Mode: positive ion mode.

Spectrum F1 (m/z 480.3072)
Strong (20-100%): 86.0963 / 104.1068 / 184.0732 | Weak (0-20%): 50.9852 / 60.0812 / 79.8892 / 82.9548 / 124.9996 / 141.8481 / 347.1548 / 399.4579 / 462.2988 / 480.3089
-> LPC 15:1, C23H46NO7P, [M+H]+; lysophosphatidylcholine by its class-specific fragments. RT 6.7 min.
Assigned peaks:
  60.0812 C3H10N+
  86.0963 C5H12N+
  104.1068 C5H14NO+
  124.9996 C2H6O4P+
  184.0732 C5H15NO4P+
  462.2988 C23H45NO6P+ (H2O lost)
  480.3089 precursor

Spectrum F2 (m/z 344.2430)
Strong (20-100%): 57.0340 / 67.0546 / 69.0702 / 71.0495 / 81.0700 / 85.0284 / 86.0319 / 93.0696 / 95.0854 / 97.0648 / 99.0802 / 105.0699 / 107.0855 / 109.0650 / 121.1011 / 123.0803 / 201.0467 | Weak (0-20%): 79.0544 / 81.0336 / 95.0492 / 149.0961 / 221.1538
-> Lipid: CAR 11:1;O (C18H33NO5, [M+H]+). RT 5.7 min.
Assigned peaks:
  57.0340 C3H5O+
  67.0546 C5H7+
  69.0702 C5H9+
  71.0495 C4H7O+
  79.0544 C6H7+
  81.0336 C5H5O+
  81.0700 C6H9+
  85.0284 C4H5O2+
  93.0696 C7H9+
  95.0492 C6H7O+
  95.0854 C7H11+
  97.0648 C6H9O+
  99.0802 C6H11O+
  105.0699 C8H9+
  107.0855 C8H11+
  109.0650 C7H9O+
  121.1011 C9H13+
  123.0803 C8H11O+
  149.0961 C10H13O+ (C8H21NO4 lost)

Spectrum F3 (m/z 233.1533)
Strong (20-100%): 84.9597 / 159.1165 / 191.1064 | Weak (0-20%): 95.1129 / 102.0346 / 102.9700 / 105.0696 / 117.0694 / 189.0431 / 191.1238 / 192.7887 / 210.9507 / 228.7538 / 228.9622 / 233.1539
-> Composition C15H21O2+; not identified further. Estimated probability 0.93. RT 5.9 min.
Assigned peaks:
  105.0696 C8H9+ (C7H12O2 lost)
  117.0694 C9H9+ (C6H12O2 lost)
  159.1165 C12H15+ (C3H6O2 lost)
  191.1064 C12H15O2+ (C3H6 lost)
  233.1539 precursor

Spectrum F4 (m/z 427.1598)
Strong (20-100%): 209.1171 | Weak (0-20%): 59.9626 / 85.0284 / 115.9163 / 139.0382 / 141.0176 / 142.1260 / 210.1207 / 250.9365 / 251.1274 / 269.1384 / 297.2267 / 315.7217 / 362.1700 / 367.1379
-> Composition C20H27O10+; not identified further. Estimated probability 0.98. RT 5.4 min.
Assigned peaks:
  141.0176 C6H5O4+
  209.1171 C12H17O3+
  251.1274 C14H19O4+ (C6H8O6 lost)
  367.1379 C18H23O8+ (C2H4O2 lost)

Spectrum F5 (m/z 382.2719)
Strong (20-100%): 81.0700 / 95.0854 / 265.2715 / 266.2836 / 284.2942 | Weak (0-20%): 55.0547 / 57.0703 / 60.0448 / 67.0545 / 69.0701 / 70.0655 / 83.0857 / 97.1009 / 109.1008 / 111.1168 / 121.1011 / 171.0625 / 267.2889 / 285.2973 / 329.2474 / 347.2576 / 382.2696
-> [M+H]+ of SPBP 18:0;O2, C18H40NO5P. Estimated probability 0.91. RT 6.7 min.
Assigned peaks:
  55.0547 C4H7+
  60.0448 C2H6NO+
  67.0545 C5H7+
  69.0701 C5H9+
  70.0655 C4H8N+
  81.0700 C6H9+
  83.0857 C6H11+
  95.0854 C7H11+
  97.1009 C7H13+
  109.1008 C8H13+
  111.1168 C8H15+
  121.1011 C9H13+
  284.2942 C18H38NO+ (H3PO4 lost)
  382.2696 precursor

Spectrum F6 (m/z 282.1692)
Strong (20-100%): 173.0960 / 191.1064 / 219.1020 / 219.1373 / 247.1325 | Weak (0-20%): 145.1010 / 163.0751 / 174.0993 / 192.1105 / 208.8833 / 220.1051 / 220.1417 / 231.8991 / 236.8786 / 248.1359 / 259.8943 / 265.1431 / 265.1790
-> Composition C15H24NO4+; not identified further. Estimated probability 1.00. RT 5.9 min.
Assigned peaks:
  145.1010 C11H13+ (C4H11NO4 lost)
  163.0751 C10H11O2+ (C5H13NO2 lost)
  173.0960 C12H13O+ (C3H11NO3 lost)
  191.1064 C12H15O2+ (C3H9NO2 lost)
  219.1020 C13H15O3+ (C2H9NO lost)
  219.1373 C14H19O2+ (CH5NO2 lost)
  247.1325 C15H19O3+ (H2O + NH3 lost)
  265.1431 C15H21O4+ (NH3 lost)

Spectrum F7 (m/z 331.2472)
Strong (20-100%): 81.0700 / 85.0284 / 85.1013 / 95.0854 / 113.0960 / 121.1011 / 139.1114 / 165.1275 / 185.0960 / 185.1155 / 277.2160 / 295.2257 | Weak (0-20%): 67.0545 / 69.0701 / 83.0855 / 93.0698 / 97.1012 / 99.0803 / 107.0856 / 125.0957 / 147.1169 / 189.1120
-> C18H35O5+; most likely C18H34O5 as [M+H]+. No structure assigned. Estimated probability 0.93. RT 5.7 min.
Assigned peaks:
  67.0545 C5H7+
  69.0701 C5H9+
  81.0700 C6H9+
  83.0855 C6H11+
  85.0284 C4H5O2+
  85.1013 C6H13+
  93.0698 C7H9+
  95.0854 C7H11+
  97.1012 C7H13+
  99.0803 C6H11O+
  107.0856 C8H11+
  113.0960 C7H13O+
  121.1011 C9H13+
  125.0957 C8H13O+
  139.1114 C9H15O+ (C9H20O4 lost)
  147.1169 C11H15+ (C7H20O5 lost)
  165.1275 C11H17O+ (C7H18O4 lost)
  189.1120 C9H17O4+ (C9H18O lost)
  277.2160 C18H29O2+ (3 H2O lost)
  295.2257 C18H31O3+ (2 H2O lost)

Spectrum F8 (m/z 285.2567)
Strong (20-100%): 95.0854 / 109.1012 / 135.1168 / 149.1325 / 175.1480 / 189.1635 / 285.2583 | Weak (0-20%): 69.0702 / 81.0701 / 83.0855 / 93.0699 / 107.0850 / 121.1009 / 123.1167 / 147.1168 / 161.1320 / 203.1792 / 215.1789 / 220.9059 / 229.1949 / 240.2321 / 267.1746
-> Composition C21H33+; not identified further. Estimated probability 1.00. RT 5.8 min.
Assigned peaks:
  69.0702 C5H9+
  81.0701 C6H9+
  83.0855 C6H11+
  93.0699 C7H9+ (C14H24 lost)
  95.0854 C7H11+ (C14H22 lost)
  107.0850 C8H11+ (C13H22 lost)
  109.1012 C8H13+ (C13H20 lost)
  121.1009 C9H13+ (C12H20 lost)
  123.1167 C9H15+ (C12H18 lost)
  135.1168 C10H15+ (C11H18 lost)
  147.1168 C11H15+ (C10H18 lost)
  149.1325 C11H17+ (C10H16 lost)
  161.1320 C12H17+ (C9H16 lost)
  175.1480 C13H19+ (C8H14 lost)
  189.1635 C14H21+ (C7H12 lost)
  203.1792 C15H23+ (C6H10 lost)
  215.1789 C16H23+ (C5H10 lost)
  229.1949 C17H25+ (C4H8 lost)
  285.2583 precursor
Possible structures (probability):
  pregnanediol, CC(O)C1CCC2C3CCC4CC(O)CCC4(C)C3CCC12C as [M+H-2H2O]+ 0.45
  5alpha-pregnene-3beta-ol, C=CC1CCC2C3CCC4CC(O)CCC4(C)C3CCC12C as [M+H-H2O]+ 0.04
  none of these 0.51

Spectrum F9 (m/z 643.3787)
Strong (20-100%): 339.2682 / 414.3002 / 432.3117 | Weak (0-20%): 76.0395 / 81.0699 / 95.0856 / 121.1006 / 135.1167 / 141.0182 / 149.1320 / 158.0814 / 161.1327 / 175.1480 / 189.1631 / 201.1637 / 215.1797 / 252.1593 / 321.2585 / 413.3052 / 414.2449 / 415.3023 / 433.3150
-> C32H55N2O11+; most likely C32H51NO11 as [M+NH4]+. No structure assigned. Estimated probability 0.94. RT 5.5 min.
Assigned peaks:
  76.0395 C2H6NO2+
  149.1320 C11H17+
  158.0814 C7H12NO3+
  161.1327 C12H17+
  175.1480 C13H19+
  201.1637 C15H21+
  215.1797 C16H23+
  321.2585 C24H33+
  339.2682 C24H35O+
  413.3052 C27H41O3+
  414.3002 C26H40NO3+
  432.3117 C26H42NO4+
Possible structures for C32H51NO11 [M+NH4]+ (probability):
  Glycochenodeoxycholic acid 3-glucuronide, CC(CCC(=O)NCC(=O)O)C1CCC2C3C(O)CC4CC(OC5OC(C(=O)O)C(O)C(O)C5O)CCC4(C)C3CCC12C 0.30
  none of these 0.70

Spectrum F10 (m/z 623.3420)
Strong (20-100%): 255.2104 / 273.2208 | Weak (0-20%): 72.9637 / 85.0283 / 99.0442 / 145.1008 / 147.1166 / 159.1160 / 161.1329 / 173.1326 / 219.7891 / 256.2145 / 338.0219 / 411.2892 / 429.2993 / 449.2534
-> C33H51O11+; most likely C33H50O11 as [M+H]+. No structure assigned. Estimated probability 0.94. RT 6.4 min.
Assigned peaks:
  145.1008 C11H13+
  147.1166 C11H15+
  159.1160 C12H15+
  173.1326 C13H17+
  255.2104 C19H27+
  273.2208 C19H29O+
  449.2534 C25H37O7+ (C8H14O4 lost)
Possible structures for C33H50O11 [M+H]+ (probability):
  CC1C2C(CC3C4CCC5CC(OC6OC(C(=O)O)C(O)C(O)C6O)CCC5(C)C4CCC32C)OC12CCC(C(=O)O)CO2 (in silico) 0.14
  none of these 0.86

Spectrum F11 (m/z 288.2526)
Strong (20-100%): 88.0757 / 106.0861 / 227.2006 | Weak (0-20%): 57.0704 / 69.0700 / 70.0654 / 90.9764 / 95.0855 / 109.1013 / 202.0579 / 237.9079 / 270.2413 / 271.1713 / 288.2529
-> C16H33NO3, seen as [M+H]+. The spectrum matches Lauryl diethanolamide, CCCCCCCCCCCC(=O)N(CCO)CCO (MSI level 2). The spectrum does not place double bonds or branches. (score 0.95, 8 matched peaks). RT 6.5 min.
Assigned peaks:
  57.0704 C4H9+
  70.0654 C4H8N+
  88.0757 C4H10NO+
  95.0855 C7H11+ (C9H23NO3 lost)
  106.0861 C4H12NO2+ (C12H22O lost)
  109.1013 C8H13+ (C8H21NO3 lost)
  227.2006 C14H27O2+ (C2H7NO lost)
  270.2413 C16H32NO2+ (H2O lost)
  288.2529 precursor

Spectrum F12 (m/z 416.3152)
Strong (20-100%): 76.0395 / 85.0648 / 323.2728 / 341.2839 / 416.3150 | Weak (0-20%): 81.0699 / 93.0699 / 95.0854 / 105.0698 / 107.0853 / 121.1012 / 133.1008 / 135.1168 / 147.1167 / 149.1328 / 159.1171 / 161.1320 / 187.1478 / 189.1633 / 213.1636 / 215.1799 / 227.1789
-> Composition C26H42NO3+; not identified further. Estimated probability 1.00. RT 6.1 min.
Assigned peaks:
  76.0395 C2H6NO2+
  81.0699 C6H9+
  85.0648 C5H9O+
  93.0699 C7H9+
  95.0854 C7H11+
  105.0698 C8H9+
  107.0853 C8H11+
  121.1012 C9H13+
  133.1008 C10H13+
  135.1168 C10H15+
  147.1167 C11H15+
  149.1328 C11H17+
  159.1171 C12H15+
  161.1320 C12H17+
  187.1478 C14H19+
  189.1633 C14H21+
  213.1636 C16H21+
  215.1799 C16H23+
  227.1789 C17H23+ (C9H19NO3 lost)
  323.2728 C24H35+ (C2H7NO3 lost)
  341.2839 C24H37O+ (C2H5NO2 lost)
  416.3150 precursor

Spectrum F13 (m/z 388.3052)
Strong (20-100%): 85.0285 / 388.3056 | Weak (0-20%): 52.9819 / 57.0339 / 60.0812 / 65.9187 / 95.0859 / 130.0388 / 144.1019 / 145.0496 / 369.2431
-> Level 3: CAR 14:0;O | C21H41NO5 | [M+H]+. RT 6.1 min.
Assigned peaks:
  60.0812 C3H10N+
  85.0285 C4H5O2+
  145.0496 C6H9O4+
  388.3056 precursor

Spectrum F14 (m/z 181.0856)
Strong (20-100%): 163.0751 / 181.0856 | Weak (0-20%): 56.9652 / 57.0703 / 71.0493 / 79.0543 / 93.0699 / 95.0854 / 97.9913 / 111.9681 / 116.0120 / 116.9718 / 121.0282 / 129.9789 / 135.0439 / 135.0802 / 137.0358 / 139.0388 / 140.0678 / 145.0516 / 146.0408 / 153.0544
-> Composition C10H13O3+; not identified further. Estimated probability 1.00. RT 5.3 min.
Assigned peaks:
  57.0703 C4H9+ (C6H4O3 lost)
  71.0493 C4H7O+ (C6H6O2 lost)
  79.0543 C6H7+ (C4H6O3 lost)
  93.0699 C7H9+ (C3H4O3 lost)
  95.0854 C7H11+ (C3H2O3 lost)
  121.0282 C7H5O2+ (C3H8O lost)
  135.0439 C8H7O2+ (C2H6O lost)
  135.0802 C9H11O+ (CH2O2 lost)
  139.0388 C7H7O3+ (C3H6 lost)
  153.0544 C8H9O3+ (C2H4 lost)
  163.0751 C10H11O2+ (H2O lost)
  181.0856 precursor
Possible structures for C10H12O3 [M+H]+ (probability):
  1-(2,4-Dihydroxyphenyl)-1-butanone, CCCC(=O)c1ccc(O)cc1O 0.18
  none of these 0.82

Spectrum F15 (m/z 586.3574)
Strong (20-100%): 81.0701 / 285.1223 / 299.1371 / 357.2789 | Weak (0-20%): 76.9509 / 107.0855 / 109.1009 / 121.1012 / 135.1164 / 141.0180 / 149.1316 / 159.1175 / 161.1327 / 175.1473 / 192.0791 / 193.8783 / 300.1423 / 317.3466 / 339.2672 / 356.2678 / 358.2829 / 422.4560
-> Composition C30H52NO10+; not identified further. Estimated probability 0.91. RT 5.6 min.
Assigned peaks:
  81.0701 C6H9+
  107.0855 C8H11+
  109.1009 C8H13+
  121.1012 C9H13+
  135.1164 C10H15+
  141.0180 C6H5O4+
  149.1316 C11H17+
  159.1175 C12H15+
  161.1327 C12H17+
  175.1473 C13H19+
  299.1371 C14H21NO6+•
  357.2789 C24H37O2+

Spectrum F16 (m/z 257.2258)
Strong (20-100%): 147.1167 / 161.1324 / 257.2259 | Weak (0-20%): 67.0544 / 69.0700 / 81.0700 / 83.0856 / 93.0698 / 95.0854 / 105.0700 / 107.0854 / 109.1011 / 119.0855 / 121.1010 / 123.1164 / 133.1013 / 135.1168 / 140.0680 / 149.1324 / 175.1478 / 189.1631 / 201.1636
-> Composition C19H29+; not identified further. Class: Steroids and steroid derivatives. Estimated probability 1.00. RT 5.5 min.
Assigned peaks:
  67.0544 C5H7+ (C14H22 lost)
  69.0700 C5H9+ (C14H20 lost)
  81.0700 C6H9+ (C13H20 lost)
  83.0856 C6H11+ (C13H18 lost)
  93.0698 C7H9+ (C12H20 lost)
  95.0854 C7H11+ (C12H18 lost)
  105.0700 C8H9+ (C11H20 lost)
  107.0854 C8H11+ (C11H18 lost)
  109.1011 C8H13+ (C11H16 lost)
  119.0855 C9H11+ (C10H18 lost)
  121.1010 C9H13+ (C10H16 lost)
  123.1164 C9H15+ (C10H14 lost)
  133.1013 C10H13+ (C9H16 lost)
  135.1168 C10H15+ (C9H14 lost)
  147.1167 C11H15+ (C8H14 lost)
  149.1324 C11H17+ (C8H12 lost)
  161.1324 C12H17+ (C7H12 lost)
  175.1478 C13H19+ (C6H10 lost)
  189.1631 C14H21+ (C5H8 lost)
  201.1636 C15H21+ (C4H8 lost)
  257.2259 precursor
Possible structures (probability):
  Androstane-3,17-diol, CC12CCC3C(CCC4CC(O)CCC43C)C1CCC2O as [M+H-2H2O]+ 0.17
  CC12CCCC1C1CC=C3CC(O)CCC3(C)C1CC2 as [M+H-H2O]+ 0.09
  CC12CCCC=C1CCC1C2CCC2(C)C(O)CCC12 as [M+H-H2O]+ 0.09
  none of these 0.65

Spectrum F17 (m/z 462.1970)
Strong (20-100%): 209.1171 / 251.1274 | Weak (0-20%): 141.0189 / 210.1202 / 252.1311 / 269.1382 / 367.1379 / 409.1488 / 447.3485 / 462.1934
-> C20H32NO11+; most likely C20H28O11 as [M+NH4]+. No structure assigned. Estimated probability 0.99. RT 5.4 min.
Assigned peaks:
  209.1171 C12H17O3+
  251.1274 C14H19O4+
  269.1382 C14H21O5+ (C6H11NO6 lost)
  367.1379 C18H23O8+ (C2H9NO3 lost)
  462.1934 precursor

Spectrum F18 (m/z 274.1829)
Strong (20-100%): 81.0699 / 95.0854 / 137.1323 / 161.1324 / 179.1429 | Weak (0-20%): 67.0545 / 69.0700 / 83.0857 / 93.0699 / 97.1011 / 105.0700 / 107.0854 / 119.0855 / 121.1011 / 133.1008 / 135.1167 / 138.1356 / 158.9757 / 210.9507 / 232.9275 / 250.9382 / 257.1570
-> Composition C14H28NO2S+; not identified further. Estimated probability 0.96. RT 5.3 min.
Assigned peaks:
  67.0545 C5H7+
  69.0700 C5H9+
  81.0699 C6H9+ (C8H19NO2S lost)
  83.0857 C6H11+ (C8H17NO2S lost)
  93.0699 C7H9+ (C7H19NO2S lost)
  95.0854 C7H11+ (C7H17NO2S lost)
  97.1011 C7H13+ (C7H15NO2S lost)
  105.0700 C8H9+ (C6H19NO2S lost)
  107.0854 C8H11+ (C6H17NO2S lost)
  119.0855 C9H11+ (C5H17NO2S lost)
  121.1011 C9H13+ (C5H15NO2S lost)
  133.1008 C10H13+ (C4H15NO2S lost)
  135.1167 C10H15+ (C4H13NO2S lost)
  137.1323 C10H17+ (C4H11NO2S lost)
  161.1324 C12H17+ (C2H11NO2S lost)
  179.1429 C12H19O+ (C2H9NOS lost)
  257.1570 C14H25O2S+ (NH3 lost)

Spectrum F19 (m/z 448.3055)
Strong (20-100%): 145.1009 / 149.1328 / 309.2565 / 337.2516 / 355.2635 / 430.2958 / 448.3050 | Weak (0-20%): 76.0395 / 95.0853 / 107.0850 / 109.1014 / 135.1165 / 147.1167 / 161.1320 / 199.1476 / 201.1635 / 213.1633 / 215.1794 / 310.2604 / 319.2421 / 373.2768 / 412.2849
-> Composition C26H42NO5+; not identified further. Estimated probability 1.00. RT 5.8 min.
Assigned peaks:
  76.0395 C2H6NO2+
  95.0853 C7H11+
  107.0850 C8H11+
  109.1014 C8H13+
  135.1165 C10H15+
  145.1009 C11H13+
  147.1167 C11H15+
  149.1328 C11H17+
  161.1320 C12H17+
  199.1476 C15H19+
  201.1635 C15H21+
  213.1633 C16H21+
  215.1794 C16H23+
  309.2565 C23H33+ (C3H9NO5 lost)
  319.2421 C24H31+ (C2H11NO5 lost)
  337.2516 C24H33O+ (C2H9NO4 lost)
  355.2635 C24H35O2+ (C2H7NO3 lost)
  412.2849 C26H38NO3+ (2 H2O lost)
  430.2958 C26H40NO4+ (H2O lost)
  448.3050 precursor

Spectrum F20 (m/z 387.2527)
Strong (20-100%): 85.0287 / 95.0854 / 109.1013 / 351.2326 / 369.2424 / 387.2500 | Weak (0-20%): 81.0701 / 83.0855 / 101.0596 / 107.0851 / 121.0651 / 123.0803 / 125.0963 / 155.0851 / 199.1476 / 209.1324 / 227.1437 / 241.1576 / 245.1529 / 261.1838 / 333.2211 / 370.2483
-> Composition C24H35O4+; not identified further. Class: Steroids and steroid derivatives. Estimated probability 0.97. RT 5.9 min.
Assigned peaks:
  81.0701 C6H9+
  83.0855 C6H11+
  85.0287 C4H5O2+
  95.0854 C7H11+
  101.0596 C5H9O2+
  107.0851 C8H11+
  109.1013 C8H13+
  121.0651 C8H9O+
  123.0803 C8H11O+
  125.0963 C8H13O+
  155.0851 C12H11+
  199.1476 C15H19+ (C9H16O4 lost)
  209.1324 C16H17+ (C8H18O4 lost)
  227.1437 C16H19O+ (C8H16O3 lost)
  241.1576 C17H21O+ (C7H14O3 lost)
  245.1529 C16H21O2+ (C8H14O2 lost)
  261.1838 C17H25O2+ (C7H10O2 lost)
  333.2211 C24H29O+ (3 H2O lost)
  351.2326 C24H31O2+ (2 H2O lost)
  369.2424 C24H33O3+ (H2O lost)
  387.2500 precursor

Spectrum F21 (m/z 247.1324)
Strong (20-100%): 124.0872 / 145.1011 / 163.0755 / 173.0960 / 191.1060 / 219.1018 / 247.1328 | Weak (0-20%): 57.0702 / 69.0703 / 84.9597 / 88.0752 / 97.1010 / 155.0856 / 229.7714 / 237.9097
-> Composition C15H19O3+; not identified further. Estimated probability 0.99. RT 5.9 min.
Assigned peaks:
  57.0702 C4H9+ (C11H10O3 lost)
  69.0703 C5H9+ (C10H10O3 lost)
  97.1010 C7H13+ (C8H6O3 lost)
  145.1011 C11H13+ (C4H6O3 lost)
  155.0856 C12H11+ (C3H8O3 lost)
  163.0755 C10H11O2+ (C5H8O lost)
  173.0960 C12H13O+ (C3H6O2 lost)
  191.1060 C12H15O2+ (C3H4O lost)
  219.1018 C13H15O3+ (C2H4 lost)
  247.1328 precursor

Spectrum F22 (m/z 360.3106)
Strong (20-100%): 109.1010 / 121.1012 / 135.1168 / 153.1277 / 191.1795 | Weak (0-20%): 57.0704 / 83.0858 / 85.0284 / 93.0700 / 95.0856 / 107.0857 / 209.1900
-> Ion formula probably C20H42NO4+. Estimated probability 0.58. RT 6.4 min.
Assigned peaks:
  57.0704 C4H9+
  83.0858 C6H11+
  85.0284 C4H5O2+
  93.0700 C7H9+
  95.0856 C7H11+
  107.0857 C8H11+
  109.1010 C8H13+
  121.1012 C9H13+
  135.1168 C10H15+
  153.1277 C10H17O+
  191.1795 C14H23+ (C6H19NO4 lost)

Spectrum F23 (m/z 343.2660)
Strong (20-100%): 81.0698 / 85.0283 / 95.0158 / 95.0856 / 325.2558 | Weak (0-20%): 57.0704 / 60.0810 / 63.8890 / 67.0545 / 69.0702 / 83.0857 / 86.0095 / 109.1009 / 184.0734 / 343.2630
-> Ion formula probably C20H39O2S+. Estimated probability 0.62. RT 6.3 min.
Assigned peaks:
  57.0704 C4H9+
  67.0545 C5H7+
  69.0702 C5H9+
  81.0698 C6H9+
  83.0857 C6H11+
  85.0283 C4H5O2+
  95.0158 C2H7O2S+
  95.0856 C7H11+
  109.1009 C8H13+
  325.2558 C20H37OS+ (H2O lost)
  343.2630 precursor
Possible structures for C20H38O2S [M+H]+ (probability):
  CCCCCC=CCC=CCCCCCCCCS(=O)CCO (in silico) 0.16
  none of these 0.84

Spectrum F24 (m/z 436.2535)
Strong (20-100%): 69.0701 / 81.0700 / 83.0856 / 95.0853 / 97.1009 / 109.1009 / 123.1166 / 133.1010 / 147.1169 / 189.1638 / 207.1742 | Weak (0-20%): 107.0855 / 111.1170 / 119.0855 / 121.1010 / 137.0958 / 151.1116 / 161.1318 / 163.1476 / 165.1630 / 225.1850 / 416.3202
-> C20H38NO9+; most likely C20H34O9 as [M+NH4]+. No structure assigned. Estimated probability 0.93. RT 5.5 min.
Assigned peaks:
  69.0701 C5H9+
  81.0700 C6H9+
  83.0856 C6H11+
  95.0853 C7H11+
  97.1009 C7H13+
  107.0855 C8H11+
  109.1009 C8H13+
  111.1170 C8H15+
  119.0855 C9H11+
  121.1010 C9H13+
  123.1166 C9H15+
  133.1010 C10H13+
  137.0958 C9H13O+
  147.1169 C11H15+
  151.1116 C10H15O+
  161.1318 C12H17+
  163.1476 C12H19+
  165.1630 C12H21+
  189.1638 C14H21+
  207.1742 C14H23O+
  225.1850 C14H25O2+

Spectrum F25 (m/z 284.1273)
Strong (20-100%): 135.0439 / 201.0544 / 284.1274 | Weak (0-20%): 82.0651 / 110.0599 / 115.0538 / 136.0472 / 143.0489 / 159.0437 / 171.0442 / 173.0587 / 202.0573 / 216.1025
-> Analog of Piperine (O=C(C=CC=Cc1ccc2c(c1)OCO2)N1CCCCC1); mass difference -2.0157, -H2. 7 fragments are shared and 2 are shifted. So [M+H]+ of C17H17NO3. Probably two fewer hydrogens (one more ring or double bond); the site is not known. The formula is firmer than the structure. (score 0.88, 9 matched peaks). RT 6.5 min.
Assigned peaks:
  82.0651 C5H8N+
  110.0599 C6H8NO+ (C11H10O2 lost)
  115.0538 C9H7+ (C8H11NO3 lost)
  135.0439 C8H7O2+ (C9H11NO lost)
  143.0489 C10H7O+ (C7H11NO2 lost)
  159.0437 C10H7O2+ (C7H11NO lost)
  171.0442 C11H7O2+ (C6H11NO lost)
  173.0587 C11H9O2+ (C6H9NO lost)
  201.0544 C12H9O3+ (C5H9N lost)
  216.1025 C13H14NO2+ (C4H4O lost)
  284.1274 precursor

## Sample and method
Species: Homo sapiens
Acquired on: Q Exactive
Preparation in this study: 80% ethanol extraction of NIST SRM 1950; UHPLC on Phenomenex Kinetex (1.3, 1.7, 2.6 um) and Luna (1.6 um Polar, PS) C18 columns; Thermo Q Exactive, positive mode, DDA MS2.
Extract: 80% ethanol
Material: serum (NIST SRM 1950)
Method: Kinetex 1.3 um C18
Dose: dilution factor 1
Project: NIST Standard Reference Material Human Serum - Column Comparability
